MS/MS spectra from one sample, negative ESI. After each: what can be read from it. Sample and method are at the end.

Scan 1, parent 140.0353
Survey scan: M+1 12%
41.0058 [0.31] 41.9997 [0.12](CNO-)
43.0194 [0.12](C2H3O-) 53.0060 [0.08]
55.0228 [0.08] 58.0313 [0.08](C2H4NO-)
68.0149 [0.65](C3H2NO-) 70.0297 [1.00](C3H4NO-)
Interpretation: Likely formula C6H7NO3 ([M-H]-, ion C6H6NO3-). Estimated probability 0.93. RT 4.1 min.

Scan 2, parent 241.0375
44.9954 [0.10] 59.0116 [0.31]
72.0096 [0.10] 74.0255 [0.20]
116.0512 [1.00](C5H7FNO-) 128.0502 [0.10]
129.0587 [0.31] 130.0647 [0.62]
142.0679 [0.51] 148.0432 [0.10]
157.0722 [0.10]
Interpretation: The ion is best explained as C6H8F3N4OS-. RT 4.1 min.

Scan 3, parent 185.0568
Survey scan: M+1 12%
41.9997 [0.21](CNO-) 43.0166 [0.07]
57.0379 [0.14] 74.0255 [1.00](C2H4NO2-)
82.0298 [0.07](C4H4NO-) 84.0375 [0.07]
84.0452 [0.14](C4H6NO-) 100.0074 [0.14]
123.0547 [0.07]
Interpretation: Composition C7H9N2O4-; not identified further. Class: Carboxylic acids and derivatives. Estimated probability 0.98. RT 4.1 min.

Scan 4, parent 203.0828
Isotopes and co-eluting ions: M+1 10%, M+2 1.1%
59.0138 [0.17] 72.0096 [0.04](C2H2NO2-)
74.0231 [0.35] 116.0496 [1.00](C8H6N-)
130.0663 [0.04](C9H8N-) 142.0662 [0.25](C10H8N-)
Interpretation: C11H12N2O2, seen as [M-H]-. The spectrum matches Tryptophan, NC(Cc1c[nH]c2ccccc12)C(=O)O (MSI level 2). Belongs to Indoles and derivatives. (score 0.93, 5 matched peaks). RT 4.1 min.

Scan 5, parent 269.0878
59.0148 [0.07](C2H3O2-) 71.0138 [0.05](C3H3O2-)
89.0248 [1.00](C3H5O3-)
Interpretation: Composition C9H17O9-; not identified further. Estimated probability 0.99. RT 4.0 min.

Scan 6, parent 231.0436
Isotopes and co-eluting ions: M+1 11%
41.9988 [0.05](CNO-) 73.0315 [0.10]
74.0243 [1.00](C2H4NO2-) 82.0273 [0.05]
84.0452 [0.17](C4H6NO-) 89.0248 [0.20](C3H5O3-)
100.0032 [0.78](C3H2NO3-) 103.0428 [0.07]
123.0562 [0.33](C6H7N2O-) 185.0605 [0.09]
Interpretation: Likely formula C8H12N2O4S ([M-H]-, ion C8H11N2O4S-). Class: Carboxylic acids and derivatives. Estimated probability 0.93. RT 4.0 min.

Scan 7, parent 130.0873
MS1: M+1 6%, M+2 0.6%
44.9982 [0.50](CHO2-) 66.0340 [0.50](C4H4N-)
82.0667 [1.00](C5H8N-) 113.0628 [0.50]
Interpretation: Composition C6H12NO2-; not identified further. Class: Carboxylic acids and derivatives. Estimated probability 1.00. RT 4.2 min.

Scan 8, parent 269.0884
59.0159 [0.07] 71.0162 [0.06]
89.0235 [1.00](C3H5O3-) 100.0046 [0.06]
Interpretation: Composition C9H17O9-; not identified further. Estimated probability 0.99. RT 4.0 min.

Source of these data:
Organism: Homo sapiens
Instrument: ABI Sciex 6600 TripleTOF
Genotype: circLARP2 knockout
Material: Cultured cells
Strain: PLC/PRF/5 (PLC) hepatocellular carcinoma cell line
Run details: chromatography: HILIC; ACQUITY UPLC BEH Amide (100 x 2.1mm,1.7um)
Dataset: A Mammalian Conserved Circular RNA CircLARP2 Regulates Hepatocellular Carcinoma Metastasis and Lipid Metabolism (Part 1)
